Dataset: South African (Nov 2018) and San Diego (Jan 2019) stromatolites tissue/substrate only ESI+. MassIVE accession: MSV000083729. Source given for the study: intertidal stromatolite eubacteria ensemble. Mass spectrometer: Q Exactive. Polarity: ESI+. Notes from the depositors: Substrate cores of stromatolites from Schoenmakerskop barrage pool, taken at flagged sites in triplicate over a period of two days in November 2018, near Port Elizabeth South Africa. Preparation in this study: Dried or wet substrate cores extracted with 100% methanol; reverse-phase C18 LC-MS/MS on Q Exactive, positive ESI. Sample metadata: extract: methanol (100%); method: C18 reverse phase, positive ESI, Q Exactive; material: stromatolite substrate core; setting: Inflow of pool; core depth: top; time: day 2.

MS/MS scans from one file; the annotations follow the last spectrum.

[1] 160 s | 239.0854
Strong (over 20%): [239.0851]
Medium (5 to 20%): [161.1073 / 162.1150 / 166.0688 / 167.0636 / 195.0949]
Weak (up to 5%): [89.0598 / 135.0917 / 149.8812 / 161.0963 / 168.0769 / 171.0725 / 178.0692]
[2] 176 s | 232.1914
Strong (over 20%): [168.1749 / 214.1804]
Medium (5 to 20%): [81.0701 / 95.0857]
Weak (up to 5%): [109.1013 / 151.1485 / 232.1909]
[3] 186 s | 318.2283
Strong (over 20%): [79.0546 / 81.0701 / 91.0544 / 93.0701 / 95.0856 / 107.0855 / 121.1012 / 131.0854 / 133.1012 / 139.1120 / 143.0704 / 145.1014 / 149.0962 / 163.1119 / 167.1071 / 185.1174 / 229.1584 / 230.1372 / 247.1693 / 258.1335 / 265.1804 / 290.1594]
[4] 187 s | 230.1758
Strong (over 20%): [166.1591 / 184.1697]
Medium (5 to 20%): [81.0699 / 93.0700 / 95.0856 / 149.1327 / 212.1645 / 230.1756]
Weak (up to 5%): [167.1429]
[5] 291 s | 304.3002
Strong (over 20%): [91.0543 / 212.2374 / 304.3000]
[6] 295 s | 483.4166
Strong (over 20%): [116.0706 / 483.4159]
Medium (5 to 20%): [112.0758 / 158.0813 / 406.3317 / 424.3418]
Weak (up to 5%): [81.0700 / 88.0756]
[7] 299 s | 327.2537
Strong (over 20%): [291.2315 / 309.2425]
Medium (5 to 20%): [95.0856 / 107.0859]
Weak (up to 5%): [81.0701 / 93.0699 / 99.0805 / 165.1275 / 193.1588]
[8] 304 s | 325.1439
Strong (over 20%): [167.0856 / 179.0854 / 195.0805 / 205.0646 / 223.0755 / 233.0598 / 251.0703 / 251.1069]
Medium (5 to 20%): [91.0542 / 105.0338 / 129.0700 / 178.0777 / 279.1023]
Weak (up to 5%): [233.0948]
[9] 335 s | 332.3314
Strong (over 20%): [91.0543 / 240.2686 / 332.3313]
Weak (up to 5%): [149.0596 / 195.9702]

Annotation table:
1 (239.0854): Composition C11H15N2O2S+; not identified further.
Assigned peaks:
239.0851 C11H15N2O2S+ precursor
195.0949 C10H15N2S+ loss of CO2
178.0692 C10H12NS+ loss of CH3NO2
167.0636 C8H11N2S+ loss of C3H4O2
166.0688 C9H12NS+ loss of C2H3NO2
162.1150 C10H14N2+•
161.1073 C10H13N2+ loss of CH2O2S
161.0963 C11H13O+ loss of H2N2OS
135.0917 C8H11N2+
2 (232.1914): Ion C12H26NO3+, likely [M+H]+ of C12H25NO3; structure open. Class: Carboxylic acids and derivatives.
Assigned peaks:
232.1909 C12H26NO3+ precursor
214.1804 C12H24NO2+ loss of H2O
168.1749 C11H22N+ loss of CH2O2 + H2O
151.1485 C11H19+ loss of CH7NO3
109.1013 C8H13+
95.0857 C7H11+
81.0701 C6H9+
Chance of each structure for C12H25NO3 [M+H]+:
0.30 2-amino-3-hydroxydodecanoic acid, CCCCCCCCCC(O)C(N)C(=O)O
0.09 2-amino-12-hydroxydodecanoic acid, NC(CCCCCCCCCCO)C(=O)O
0.06 2-amino-5-hydroxydodecanoic acid, CCCCCCCC(O)CCC(N)C(=O)O
0.04 CC(O)CCCCCCCCC(N)C(=O)O (in silico)
0.51 something else
3 (318.2283): Ion C16H32NO5+, likely [M+NH4]+ of C16H28O5; structure open.
Assigned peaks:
265.1804 C16H25O3+ loss of 2 H2O + NH3
247.1693 C16H23O2+ loss of H9NO3
229.1584 C16H21O+ loss of H11NO4
185.1174 C10H17O3+
167.1071 C10H15O2+
163.1119 C11H15O+
149.0962 C10H13O+
145.1014 C11H13+
143.0704 C7H11O3+
139.1120 C9H15O+
133.1012 C10H13+
131.0854 C10H11+
121.1012 C9H13+
107.0855 C8H11+
95.0856 C7H11+
93.0701 C7H9+
91.0544 C7H7+
81.0701 C6H9+
79.0546 C6H7+
4 (230.1758): Composition C12H24NO3+; not identified further. Class: Carboxylic acids and derivatives.
Assigned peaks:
230.1756 C12H24NO3+ precursor
212.1645 C12H22NO2+ loss of H2O
184.1697 C11H22NO+ loss of CH2O2
167.1429 C11H19O+ loss of CH5NO2
166.1591 C11H20N+ loss of CH2O2 + H2O
149.1327 C11H17+ loss of CH7NO3
95.0856 C7H11+
93.0700 C7H9+
81.0699 C6H9+
5 (304.3002): Benzododecinium, CCCCCCCCCCCC[N+](C)(C)Cc1ccccc1 or a close isomer (C21H38N, [M]+).
Assigned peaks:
304.3000 C21H38N+ precursor
212.2374 C14H30N+ loss of C7H8
91.0543 C7H7+
Chance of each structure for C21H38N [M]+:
0.97 Benzododecinium, CCCCCCCCCCCC[N+](C)(C)Cc1ccccc1
0.03 something else
6 (483.4166): Tentative composition C28H55N2O4+. Class: Carboxylic acids and derivatives.
Assigned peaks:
483.4159 C28H55N2O4+ precursor
424.3418 C25H46NO4+ loss of C3H9N
406.3317 C25H44NO3+ loss of C3H11NO
158.0813 C7H12NO3+
116.0706 C5H10NO2+
112.0758 C6H10NO+
88.0756 C4H10NO+
81.0700 C6H9+
7 (327.2537): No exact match. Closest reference: FA 18:3;O2 ([M+H]+ 311.2217), shifted by +16.0313 (+CH4). 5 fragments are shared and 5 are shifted. Formula C19H34O4, [M+H]+. Treat the relationship as a lead only.
Assigned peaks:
309.2425 C19H33O3+ loss of H2O
291.2315 C19H31O2+ loss of 2 H2O
193.1588 C13H21O+
165.1275 C11H17O+
107.0859 C8H11+
99.0805 C6H11O+
95.0856 C7H11+
93.0699 C7H9+
81.0701 C6H9+
8 (325.1439): Composition C20H21O4+; not identified further.
Assigned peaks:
279.1023 C18H15O3+ loss of C2H6O
251.1069 C17H15O2+ loss of C3H6O2
251.0703 C16H11O3+ loss of C4H10O
223.0755 C15H11O2+
205.0646 C15H9O+
195.0805 C14H11O+
179.0854 C14H11+
167.0856 C13H11+
129.0700 C10H9+
105.0338 C7H5O+
91.0542 C7H7+
9 (332.3314): Benzyl-dimethyl-tetradecylammonium, CCCCCCCCCCCCCC[N+](C)(C)Cc1ccccc1 or a close isomer (C23H42N, [M]+).
Assigned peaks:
332.3313 C23H42N+ precursor
240.2686 C16H34N+ loss of C7H8
91.0543 C7H7+
Chance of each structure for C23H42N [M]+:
0.99 Benzyl-dimethyl-tetradecylammonium, CCCCCCCCCCCCCC[N+](C)(C)Cc1ccccc1
0.01 something else
